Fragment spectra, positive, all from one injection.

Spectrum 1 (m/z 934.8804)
635.5974 (999, C41H79O4+), 661.6137 (969, C43H81O4+), 577.5193 (926, C37H69O4+), 95.0861 (861, C7H11+), 81.0706 (687, C6H9+), 71.0863 (553, C5H11+), 633.5820 (505, C41H77O4+), 67.0550 (460, C5H7+), 83.0862 (446, C6H11+), 109.1017 (438, C8H13+)
The ion is C59H116NO6+. Estimated probability 0.99. Retention 14.0 min.

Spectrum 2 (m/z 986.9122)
601.5192 (999, C39H69O4+), 687.6284 (875, C45H83O4+), 689.6443 (870, C45H85O4+), 95.0861 (766, C7H11+), 81.0706 (760, C6H9+), 83.0862 (366, C6H11+), 69.0706 (339, C5H9+), 109.1017 (334, C8H13+), 102.1283 (285), 97.1017 (252, C7H13+)
The ion is C63H120NO6+. Estimated probability 1.00. Retention 14.0 min.

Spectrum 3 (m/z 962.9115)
663.6291 (999, C43H83O4+), 577.5198 (884, C37H69O4+), 689.6458 (746, C45H85O4+), 95.0861 (715, C7H11+), 81.0706 (520, C6H9+), 605.5500 (476, C39H73O4+), 661.6126 (460, C43H81O4+), 109.1017 (415, C8H13+), 71.0864 (373, C5H11+), 69.0706 (354, C5H9+)
The ion is C61H120NO6+. Estimated probability 0.99. Retention 14.2 min.

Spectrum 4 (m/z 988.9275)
689.6440 (999, C45H85O4+), 603.5345 (756, C39H71O4+), 81.0705 (445, C6H9+), 95.0861 (391, C7H11+), 102.1284 (245), 83.0863 (231, C6H11+), 69.0706 (228, C5H9+), 109.1019 (228, C8H13+), 690.6444 (224), 687.6303 (211, C45H83O4+)
The ion is C63H122NO6+. Estimated probability 1.00. Retention 14.2 min.

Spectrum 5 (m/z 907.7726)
907.7692 (999, C57H104NaO6+ precursor), 81.0704 (247, C6H9+), 67.0550 (176, C5H7+), 74.0971 (165), 83.0859 (131, C6H11+), 88.1124 (120), 95.0863 (76, C7H11+), 109.1014 (75, C8H13+), 606.5554 (67), 605.5472 (63, C37H74NaO4+)
Tentative composition C57H104NaO6+. Retention 14.9 min.

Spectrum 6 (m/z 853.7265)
853.7249 (999, C53H98NaO6+ precursor), 579.5308 (216, C35H72NaO4+), 71.0862 (172, C5H11+), 67.0550 (167, C5H7+), 95.0861 (106, C7H11+), 91.9367 (97), 578.5214 (86), 69.0706 (80, C5H9+), 81.0707 (79, C6H9+), 83.0863 (75, C6H11+)
Tentative composition C53H98NaO6+. Retention 15.5 min.

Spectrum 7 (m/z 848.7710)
575.5033 (999, C37H67O4+), 81.0706 (508, C6H9+), 95.0862 (506, C7H11+), 551.5046 (490, C35H67O4+), 549.4881 (352, C35H65O4+), 67.0550 (351, C5H7+), 71.0863 (314, C5H11+), 109.1016 (258, C8H13+), 69.0706 (246, C5H9+), 576.5046 (242)
The ion is C53H102NO6+. Class: Glycerolipids. Estimated probability 1.00. Retention 15.7 min.

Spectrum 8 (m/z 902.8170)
603.5349 (999, C39H71O4+), 81.0706 (481, C6H9+), 95.0861 (438, C7H11+), 67.0550 (411, C5H7+), 69.0706 (368, C5H9+), 604.5381 (364), 83.0863 (290, C6H11+), 602.5203 (269, C38H68NO4+), 109.1018 (232, C8H13+), 601.5195 (227, C39H69O4+)
The ion is C57H108NO6+. Estimated probability 1.00. Retention 16.2 min.

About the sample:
Organism or sample type: Homo sapiens
Study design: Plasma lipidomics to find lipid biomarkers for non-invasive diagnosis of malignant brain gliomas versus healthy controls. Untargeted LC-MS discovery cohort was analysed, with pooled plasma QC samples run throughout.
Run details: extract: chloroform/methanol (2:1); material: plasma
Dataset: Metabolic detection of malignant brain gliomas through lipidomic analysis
